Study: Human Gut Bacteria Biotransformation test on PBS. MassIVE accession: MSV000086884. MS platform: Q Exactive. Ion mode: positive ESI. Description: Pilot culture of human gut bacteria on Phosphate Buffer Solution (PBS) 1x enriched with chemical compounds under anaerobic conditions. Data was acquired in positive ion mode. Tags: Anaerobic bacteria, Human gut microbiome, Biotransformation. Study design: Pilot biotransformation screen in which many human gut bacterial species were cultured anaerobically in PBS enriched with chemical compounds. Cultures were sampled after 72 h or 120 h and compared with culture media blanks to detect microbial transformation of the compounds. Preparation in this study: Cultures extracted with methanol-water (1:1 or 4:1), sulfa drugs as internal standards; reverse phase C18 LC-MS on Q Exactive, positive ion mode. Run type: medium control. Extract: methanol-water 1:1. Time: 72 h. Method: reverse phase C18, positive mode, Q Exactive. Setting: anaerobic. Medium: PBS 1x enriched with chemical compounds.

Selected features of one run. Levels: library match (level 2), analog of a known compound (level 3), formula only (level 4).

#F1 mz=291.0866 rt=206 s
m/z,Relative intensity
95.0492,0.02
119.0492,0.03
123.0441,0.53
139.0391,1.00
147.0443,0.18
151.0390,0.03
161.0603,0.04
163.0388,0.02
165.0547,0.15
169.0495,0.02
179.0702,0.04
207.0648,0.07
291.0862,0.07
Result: epicatechin, C15H14O6, [M+H]+, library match (level 2). SMILES Oc1cc(O)c2c(c1)OC(c1ccc(O)c(O)c1)C(O)C2 The isomer 3`,4,4`,5,7-Pentahydroxyflavan (Oc1cc(O)c2c(c1)OC(c1ccc(O)c(O)c1)CC2O) fits about as well. (Flavonoids).
Fragment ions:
291.0862: precursor
207.0648: C11H11O4+ loss of C4H4O2
179.0702: C10H11O3+
169.0495: C8H9O4+
165.0547: C9H9O3+
163.0388: C9H7O3+
161.0603: C10H9O2+
151.0390: C8H7O3+
147.0443: C9H7O2+
139.0391: C7H7O3+
123.0441: C7H7O2+
119.0492: C8H7O+
95.0492: C6H7O+

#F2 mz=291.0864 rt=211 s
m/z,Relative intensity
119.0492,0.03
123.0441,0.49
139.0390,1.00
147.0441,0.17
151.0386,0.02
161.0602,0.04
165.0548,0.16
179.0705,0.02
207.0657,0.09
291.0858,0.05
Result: Putatively epicatechin (C15H14O6, [M+H]+): OC1Cc2c(O)cc(O)cc2OC1c1ccc(O)c(O)c1 The isomer 3`,4,4`,5,7-Pentahydroxyflavan (Oc1cc(O)c2c(c1)OC(c1ccc(O)c(O)c1)CC2O) fits about as well. Belongs to Phenylpropanoids and polyketides > Flavonoids.
Fragment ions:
291.0858: precursor
207.0657: C11H11O4+ loss of C4H4O2
179.0705: C10H11O3+
165.0548: C9H9O3+
161.0602: C10H9O2+
151.0386: C8H7O3+
147.0441: C9H7O2+
139.0390: C7H7O3+
123.0441: C7H7O2+
119.0492: C8H7O+

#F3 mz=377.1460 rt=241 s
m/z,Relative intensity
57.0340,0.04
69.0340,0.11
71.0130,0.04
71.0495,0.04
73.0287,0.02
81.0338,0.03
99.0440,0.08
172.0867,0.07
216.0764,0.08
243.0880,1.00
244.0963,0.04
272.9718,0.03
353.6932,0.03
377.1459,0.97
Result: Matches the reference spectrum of Riboflavin. Formula C17H20N4O6, ion [M+H]+, structure Cc1cc2nc3c(=O)[nH]c(=O)nc-3n(CC(O)C(O)C(O)CO)c2cc1C. Belongs to Organoheterocyclic compounds > Pteridines and derivatives.
Fragment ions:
377.1459: precursor
243.0880: C12H11N4O2+ from *n1c2nc(=O)[nH]c(=O)c-2nc2cc(C)c(C)cc21
216.0764: C11H10N3O2+
172.0867: C10H10N3+
99.0440: C5H7O2+
81.0338: C5H5O+
73.0287: C3H5O2+
71.0495: C4H7O+
71.0130: C3H3O2+
69.0340: C4H5O+
57.0340: C3H5O+

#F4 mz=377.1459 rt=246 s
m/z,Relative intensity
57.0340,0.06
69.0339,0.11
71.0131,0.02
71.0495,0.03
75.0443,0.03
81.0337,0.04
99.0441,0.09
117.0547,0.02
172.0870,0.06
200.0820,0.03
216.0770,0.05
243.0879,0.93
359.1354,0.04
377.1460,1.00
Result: Riboflavin, C17H20N4O6, [M+H]+, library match (level 2). SMILES Cc1cc2nc3c(=O)[nH]c(=O)nc-3n(CC(O)C(O)C(O)CO)c2cc1C. Class: Organoheterocyclic compounds / Pteridines and derivatives.
Fragment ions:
377.1460: precursor
359.1354: C17H19N4O5+ loss of H2O
243.0879: C12H11N4O2+ from *n1c2nc(=O)[nH]c(=O)c-2nc2cc(C)c(C)cc21
216.0770: C11H10N3O2+
200.0820: C11H10N3O+
172.0870: C10H10N3+
117.0547: C5H9O3+
99.0441: C5H7O2+
81.0337: C5H5O+
75.0443: C3H7O2+
71.0495: C4H7O+
71.0131: C3H3O2+
69.0339: C4H5O+
57.0340: C3H5O+

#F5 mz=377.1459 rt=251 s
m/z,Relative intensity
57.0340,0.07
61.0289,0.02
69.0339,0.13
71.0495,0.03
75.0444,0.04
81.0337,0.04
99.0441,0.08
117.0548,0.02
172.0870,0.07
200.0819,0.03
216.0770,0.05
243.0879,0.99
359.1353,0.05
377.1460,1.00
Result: Neutral formula C17H20N4O6 ([M+H]+); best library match Riboflavin, SMILES Cc1cc2nc3c(=O)[nH]c(=O)nc-3n(CC(O)C(O)C(O)CO)c2cc1C. (Organoheterocyclic compounds / Pteridines and derivatives).
Fragment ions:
377.1460: precursor
359.1353: C17H19N4O5+ loss of H2O
243.0879: C12H11N4O2+ from *n1c2nc(=O)[nH]c(=O)c-2nc2cc(C)c(C)cc21
216.0770: C11H10N3O2+
200.0819: C11H10N3O+
172.0870: C10H10N3+
117.0548: C5H9O3+
99.0441: C5H7O2+
81.0337: C5H5O+
75.0444: C3H7O2+
71.0495: C4H7O+
69.0339: C4H5O+
61.0289: C2H5O2+
57.0340: C3H5O+

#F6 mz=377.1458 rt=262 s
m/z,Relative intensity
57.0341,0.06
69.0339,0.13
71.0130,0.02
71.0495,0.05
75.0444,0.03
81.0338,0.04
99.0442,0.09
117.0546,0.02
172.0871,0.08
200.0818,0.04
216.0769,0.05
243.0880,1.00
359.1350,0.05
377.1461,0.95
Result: C17H20N4O6, seen as [M+H]+. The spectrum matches Riboflavin, Cc1cc2nc3c(=O)[nH]c(=O)nc-3n(CC(O)C(O)C(O)CO)c2cc1C (MSI level 2). Compound class: Organoheterocyclic compounds / Pteridines and derivatives.
Fragment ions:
377.1461: precursor
359.1350: C17H19N4O5+ loss of H2O
243.0880: C12H11N4O2+ from *n1c2nc(=O)[nH]c(=O)c-2nc2cc(C)c(C)cc21
216.0769: C11H10N3O2+
200.0818: C11H10N3O+
172.0871: C10H10N3+
117.0546: C5H9O3+
99.0442: C5H7O2+
81.0338: C5H5O+
75.0444: C3H7O2+
71.0495: C4H7O+
71.0130: C3H3O2+
69.0339: C4H5O+
57.0341: C3H5O+

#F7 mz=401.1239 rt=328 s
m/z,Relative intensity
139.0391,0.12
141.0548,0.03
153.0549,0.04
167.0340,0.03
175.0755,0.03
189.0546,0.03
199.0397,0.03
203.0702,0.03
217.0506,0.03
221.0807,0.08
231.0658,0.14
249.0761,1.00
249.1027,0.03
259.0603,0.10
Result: C21H21O8+; most likely C21H20O8 as [M+H]+. No structure assigned.
Fragment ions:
259.0603: C14H11O5+
249.0761: C13H13O5+
231.0658: C13H11O4+
221.0807: C12H13O4+
153.0549: C8H9O3+
139.0391: C7H7O3+

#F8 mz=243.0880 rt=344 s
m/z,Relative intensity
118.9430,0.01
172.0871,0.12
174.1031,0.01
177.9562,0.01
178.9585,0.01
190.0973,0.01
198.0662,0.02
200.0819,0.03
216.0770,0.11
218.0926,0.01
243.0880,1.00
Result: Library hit: lumichrome; C12H10N4O2; [M+H]+; Cc1cc2nc3[nH]c(=O)[nH]c(=O)c3nc2cc1C. A positional isomer or stereoisomer could give the same spectrum. (Organoheterocyclic compounds / Pteridines and derivatives).
Fragment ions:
243.0880: precursor
216.0770: C11H10N3O2+ loss of HCN
200.0819: C11H10N3O+ loss of HNCO
198.0662: C11H8N3O+ loss of CH3NO
172.0871: C10H10N3+ loss of C2HNO2

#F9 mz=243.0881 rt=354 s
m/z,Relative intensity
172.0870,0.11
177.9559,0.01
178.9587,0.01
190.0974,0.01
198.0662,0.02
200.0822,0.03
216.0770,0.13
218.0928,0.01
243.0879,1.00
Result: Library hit: lumichrome; C12H10N4O2; [M+H]+; n1c2cc(C)c(C)cc2nc2c(=O)[nH]c(=O)[nH]c12. Class: Pteridines and derivatives.
Fragment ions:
243.0879: precursor
216.0770: C11H10N3O2+ loss of HCN
200.0822: C11H10N3O+ loss of HNCO
198.0662: C11H8N3O+ loss of CH3NO
172.0870: C10H10N3+ loss of C2HNO2

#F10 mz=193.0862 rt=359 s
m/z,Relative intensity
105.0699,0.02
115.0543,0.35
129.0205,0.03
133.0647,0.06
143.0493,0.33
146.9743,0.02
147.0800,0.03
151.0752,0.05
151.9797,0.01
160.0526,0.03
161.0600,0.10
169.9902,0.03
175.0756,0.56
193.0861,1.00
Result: Composition C11H13O3+; not identified further. Likely class: Cinnamic acids and derivatives.
Fragment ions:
193.0861: precursor
175.0756: C11H11O2+ loss of H2O
161.0600: C10H9O2+ loss of CH4O
151.0752: C9H11O2+ loss of C2H2O
147.0800: C10H11O+ loss of CH2O2
143.0493: C10H7O+ loss of CH6O2
133.0647: C9H9O+ loss of C2H4O2
115.0543: C9H7+ loss of C2H6O3
105.0699: C8H9+ loss of C3H4O3

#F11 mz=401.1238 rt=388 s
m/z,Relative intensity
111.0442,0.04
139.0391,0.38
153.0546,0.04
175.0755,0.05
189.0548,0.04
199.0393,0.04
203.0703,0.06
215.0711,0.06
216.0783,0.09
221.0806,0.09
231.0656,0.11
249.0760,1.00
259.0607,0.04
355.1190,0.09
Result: Composition C21H21O8+; not identified further.
Fragment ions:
355.1190: C20H19O6+ loss of CH2O2
259.0607: C14H11O5+
249.0760: C13H13O5+
231.0656: C13H11O4+
221.0806: C12H13O4+
215.0711: C13H11O3+
203.0703: C12H11O3+
199.0393: C12H7O3+
175.0755: C11H11O2+
139.0391: C7H7O3+
111.0442: C6H7O2+

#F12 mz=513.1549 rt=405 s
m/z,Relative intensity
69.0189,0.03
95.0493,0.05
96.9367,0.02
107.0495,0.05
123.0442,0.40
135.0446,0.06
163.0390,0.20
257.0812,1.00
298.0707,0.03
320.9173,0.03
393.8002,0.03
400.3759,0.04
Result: Composition C30H25O8+; not identified further. Likely class: Isoflavonoids.
Fragment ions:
257.0812: C15H13O4+
163.0390: C9H7O3+
135.0446: C8H7O2+
123.0442: C7H7O2+
107.0495: C7H7O+
95.0493: C6H7O+

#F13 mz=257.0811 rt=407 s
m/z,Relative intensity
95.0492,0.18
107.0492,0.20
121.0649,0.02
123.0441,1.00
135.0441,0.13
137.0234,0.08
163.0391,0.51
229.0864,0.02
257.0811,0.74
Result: [M+H]+, C15H12O4, O=C1c2ccc(O)cc2OCC1c1ccc(O)cc1, Dihydrodaidzein [level 2] Regioisomers cannot be ruled out by MS2. Belongs to Phenylpropanoids and polyketides > Isoflavonoids.
Fragment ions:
257.0811: precursor
229.0864: C14H13O3+ loss of CO
163.0391: C9H7O3+ from *C1COc2cc(O)ccc2C1=O
137.0234: C7H5O3+
135.0441: C8H7O2+
123.0441: C7H7O2+
121.0649: C8H9O+
107.0492: C7H7O+
95.0492: C6H7O+ from *c1ccc(O)cc1

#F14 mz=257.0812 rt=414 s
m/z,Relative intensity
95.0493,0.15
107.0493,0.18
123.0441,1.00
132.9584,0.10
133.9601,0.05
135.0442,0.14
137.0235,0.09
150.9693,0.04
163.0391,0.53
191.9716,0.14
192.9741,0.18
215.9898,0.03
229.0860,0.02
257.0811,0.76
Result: Level 3: C15H12O4 | [M+H]+ | Dihydrodaidzein or isomer | c12ccc(O)cc1OCC(c1ccc(O)cc1)C2=O. Class: Isoflavonoids.
Fragment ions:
257.0811: precursor
229.0860: C14H13O3+ loss of CO
163.0391: C9H7O3+ loss of C6H6O
137.0235: C7H5O3+
135.0442: C8H7O2+
123.0441: C7H7O2+
107.0493: C7H7O+
95.0493: C6H7O+

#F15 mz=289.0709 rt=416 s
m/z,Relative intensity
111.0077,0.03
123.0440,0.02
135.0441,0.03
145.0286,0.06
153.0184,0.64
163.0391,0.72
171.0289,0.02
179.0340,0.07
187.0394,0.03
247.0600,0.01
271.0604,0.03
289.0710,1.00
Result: [M+H]+ of Eriodictyol (C15H12O6); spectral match. O=C1CC(c2ccc(O)c(O)c2)Oc2cc(O)cc(O)c21 The spectrum does not separate it from O=C1c2cc(O)cc(O)c2OCC1c1ccc(O)c(O)c1. (Phenylpropanoids and polyketides / Flavonoids).
Fragment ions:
289.0710: precursor
271.0604: C15H11O5+ loss of H2O
247.0600: C13H11O5+ loss of C2H2O
187.0394: C11H7O3+
179.0340: C9H7O4+
171.0289: C7H7O5+
163.0391: C9H7O3+
153.0184: C7H5O4+
145.0286: C9H5O2+
135.0441: C8H7O2+
123.0440: C7H7O2+
111.0077: C5H3O3+

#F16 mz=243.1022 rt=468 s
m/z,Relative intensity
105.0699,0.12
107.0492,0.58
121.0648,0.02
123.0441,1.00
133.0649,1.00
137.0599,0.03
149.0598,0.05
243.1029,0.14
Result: Equol, C15H14O3, [M+H]+, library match (level 2). SMILES Oc1ccc(C2COc3cc(O)ccc3C2)cc1. Belongs to Phenylpropanoids and polyketides > Isoflavonoids.
Fragment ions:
243.1029: precursor
149.0598: C9H9O2+ from *C1COc2cc(O)ccc2C1
137.0599: C8H9O2+
133.0649: C9H9O+
123.0441: C7H7O2+
121.0648: C8H9O+
107.0492: C7H7O+ hydroxybenzyl
105.0699: C8H9+

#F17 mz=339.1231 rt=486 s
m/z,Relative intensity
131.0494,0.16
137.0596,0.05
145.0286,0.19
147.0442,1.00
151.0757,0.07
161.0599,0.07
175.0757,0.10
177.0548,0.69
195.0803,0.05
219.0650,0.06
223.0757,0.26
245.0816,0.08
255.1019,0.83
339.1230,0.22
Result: C20H18O5, seen as [M+H]+. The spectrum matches Demethoxycurcumin, COc1cc(C=CC(=O)CC(=O)C=Cc2ccc(O)cc2)ccc1O (MSI level 2). (Diarylheptanoids).
Fragment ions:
339.1230: precursor
255.1019: C16H15O3+ loss of C4H4O2
223.0757: C15H11O2+
219.0650: C12H11O4+ from *C(=O)CC(=O)C=Cc1ccc(O)c(OC)c1
195.0803: C14H11O+
177.0548: C10H9O3+ feruloyl acylium
175.0757: C11H11O2+
161.0599: C10H9O2+ from *CC(=O)C=Cc1ccc(O)cc1
151.0757: C9H11O2+
147.0442: C9H7O2+ coumaroyl acylium
145.0286: C9H5O2+
137.0596: C8H9O2+
131.0494: C9H7O+

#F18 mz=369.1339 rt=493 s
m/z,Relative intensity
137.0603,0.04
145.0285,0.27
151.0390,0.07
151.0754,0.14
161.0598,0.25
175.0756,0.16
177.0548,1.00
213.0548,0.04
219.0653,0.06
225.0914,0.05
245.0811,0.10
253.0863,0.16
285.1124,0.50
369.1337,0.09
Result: [M+H]+, C21H20O6, COc1cc(C=CC(=O)CC(=O)C=Cc2ccc(O)c(OC)c2)ccc1O, curcumin [level 2] The isomer COc1ccc(C=CC(=O)CC(=O)C=Cc2cccc(O)c2OC)cc1O fits about as well. (Diarylheptanoids).
Fragment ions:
369.1337: precursor
285.1124: C17H17O4+ loss of C4H4O2
253.0863: C16H13O3+
245.0811: C14H13O4+
225.0914: C15H13O2+
219.0653: C12H11O4+
213.0548: C13H9O3+
177.0548: C10H9O3+
175.0756: C11H11O2+
161.0598: C10H9O2+
151.0754: C9H11O2+
151.0390: C8H7O3+
145.0285: C9H5O2+
137.0603: C8H9O2+

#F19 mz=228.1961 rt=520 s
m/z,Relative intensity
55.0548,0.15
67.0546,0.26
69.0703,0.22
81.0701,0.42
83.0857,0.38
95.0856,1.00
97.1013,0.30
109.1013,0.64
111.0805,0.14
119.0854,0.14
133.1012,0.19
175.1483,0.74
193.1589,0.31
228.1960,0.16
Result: Composition C13H26NO2+; not identified further. Likely class: Fatty Acyls.
Fragment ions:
228.1960: precursor
193.1589: C13H21O+ loss of H2O + NH3
175.1483: C13H19+ loss of 2 H2O + NH3
133.1012: C10H13+ loss of C3H13NO2
119.0854: C9H11+
111.0805: C7H11O+
109.1013: C8H13+
97.1013: C7H13+
95.0856: C7H11+
83.0857: C6H11+
81.0701: C6H9+
69.0703: C5H9+
67.0546: C5H7+
55.0548: C4H7+

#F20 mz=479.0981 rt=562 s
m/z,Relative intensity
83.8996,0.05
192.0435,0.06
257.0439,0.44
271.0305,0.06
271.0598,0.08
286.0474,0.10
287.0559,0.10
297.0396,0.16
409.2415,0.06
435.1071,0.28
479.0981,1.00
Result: C25H19O10+; most likely C25H18O10 as [M+H]+. No structure assigned.
Candidates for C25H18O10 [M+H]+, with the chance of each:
COc1cc(C2Oc3cc(O)c4c(=O)cc(-c5ccc(O)cc5)oc4c3OC2C(=O)O)ccc1O (in silico) 12%
COc1cc(C2Oc3cc4oc(-c5ccc(O)cc5)cc(=O)c4c(O)c3OC2C(=O)O)ccc1O (in silico) 9%
other 79%
Fragment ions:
479.0981: precursor
435.1071: C24H19O8+ loss of CO2
297.0396: C16H9O6+
287.0559: C15H11O6+
286.0474: C15H10O6+•
271.0598: C15H11O5+
257.0439: C14H9O5+

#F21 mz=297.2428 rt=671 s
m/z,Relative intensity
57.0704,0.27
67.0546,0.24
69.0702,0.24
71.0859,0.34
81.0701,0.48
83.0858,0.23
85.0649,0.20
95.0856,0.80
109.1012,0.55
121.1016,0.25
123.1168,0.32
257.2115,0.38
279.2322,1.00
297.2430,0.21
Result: Composition C18H33O3+; not identified further.
Fragment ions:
297.2430: precursor
279.2322: C18H31O2+ loss of H2O
257.2115: C15H29O3+ loss of C3H4
123.1168: C9H15+
121.1016: C9H13+
109.1012: C8H13+
95.0856: C7H11+
85.0649: C5H9O+
83.0858: C6H11+
81.0701: C6H9+
71.0859: C5H11+
69.0702: C5H9+
67.0546: C5H7+
57.0704: C4H9+

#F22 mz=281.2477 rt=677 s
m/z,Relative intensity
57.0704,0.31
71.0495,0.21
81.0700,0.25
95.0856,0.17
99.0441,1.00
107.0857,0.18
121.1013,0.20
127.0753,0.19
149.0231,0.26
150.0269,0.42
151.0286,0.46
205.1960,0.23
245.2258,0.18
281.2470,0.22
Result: Composition C18H33O2+; not identified further.
Fragment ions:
281.2470: precursor
245.2258: C18H29+ loss of 2 H2O
205.1960: C15H25+ loss of C3H8O2
127.0753: C7H11O2+
121.1013: C9H13+
107.0857: C8H11+
99.0441: C5H7O2+
95.0856: C7H11+
81.0700: C6H9+
71.0495: C4H7O+
57.0704: C4H9+

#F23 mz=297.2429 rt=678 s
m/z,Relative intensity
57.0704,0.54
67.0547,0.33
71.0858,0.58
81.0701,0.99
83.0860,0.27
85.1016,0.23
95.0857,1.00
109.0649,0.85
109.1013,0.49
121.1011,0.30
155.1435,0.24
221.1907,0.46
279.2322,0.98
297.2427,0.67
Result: Composition C18H33O3+; not identified further.
Fragment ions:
297.2427: precursor
279.2322: C18H31O2+ loss of H2O
221.1907: C15H25O+ loss of C3H8O2
155.1435: C10H19O+
121.1011: C9H13+
109.1013: C8H13+
109.0649: C7H9O+
95.0857: C7H11+
85.1016: C6H13+
83.0860: C6H11+
81.0701: C6H9+
71.0858: C5H11+
67.0547: C5H7+
57.0704: C4H9+

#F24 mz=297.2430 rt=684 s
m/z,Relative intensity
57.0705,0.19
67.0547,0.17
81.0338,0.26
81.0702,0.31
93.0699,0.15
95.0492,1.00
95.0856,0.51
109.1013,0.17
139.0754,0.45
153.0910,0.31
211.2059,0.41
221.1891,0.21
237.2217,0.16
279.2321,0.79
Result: Composition C18H33O3+; not identified further.
Fragment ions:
279.2321: C18H31O2+ loss of H2O
237.2217: C16H29O+ loss of C2H4O2
211.2059: C14H27O+ loss of C4H6O2
153.0910: C9H13O2+
139.0754: C8H11O2+
109.1013: C8H13+
95.0856: C7H11+
95.0492: C6H7O+
93.0699: C7H9+
81.0702: C6H9+
81.0338: C5H5O+
67.0547: C5H7+
57.0705: C4H9+

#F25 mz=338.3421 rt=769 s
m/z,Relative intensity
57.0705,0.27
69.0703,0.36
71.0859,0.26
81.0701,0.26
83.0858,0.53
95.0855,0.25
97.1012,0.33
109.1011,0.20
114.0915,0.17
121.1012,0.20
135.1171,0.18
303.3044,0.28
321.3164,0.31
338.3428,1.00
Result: [M+H]+ of FA 22:1 amide, C22H43NO; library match, given at the level the spectrum supports. Double-bond position and branching are not determined. (fatty acid amide).
Fragment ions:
338.3428: precursor
321.3164: C22H41O+ loss of NH3
303.3044: C22H39+ loss of H2O + NH3
135.1171: C10H15+
121.1012: C9H13+
114.0915: C6H12NO+
109.1011: C8H13+
97.1012: C7H13+
95.0855: C7H11+
83.0858: C6H11+
81.0701: C6H9+
71.0859: C5H11+
69.0703: C5H9+
57.0705: C4H9+

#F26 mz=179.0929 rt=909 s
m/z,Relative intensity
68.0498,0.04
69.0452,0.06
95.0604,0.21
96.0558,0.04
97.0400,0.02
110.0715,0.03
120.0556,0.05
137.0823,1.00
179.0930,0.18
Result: Composition C8H11N4O+; not identified further.
Fragment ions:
179.0930: precursor
137.0823: C6H9N4+ loss of C2H2O
120.0556: C6H6N3+ loss of C2H5NO
96.0558: C4H6N3+ loss of C4H5NO
95.0604: C5H7N2+ loss of C3H4N2O
69.0452: C3H5N2+

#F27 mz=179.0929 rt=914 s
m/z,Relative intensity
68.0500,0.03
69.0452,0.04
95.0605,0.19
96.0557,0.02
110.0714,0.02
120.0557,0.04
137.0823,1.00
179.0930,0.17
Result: Composition C8H11N4O+; not identified further.
Fragment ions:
179.0930: precursor
137.0823: C6H9N4+ loss of C2H2O
95.0605: C5H7N2+ loss of C3H4N2O
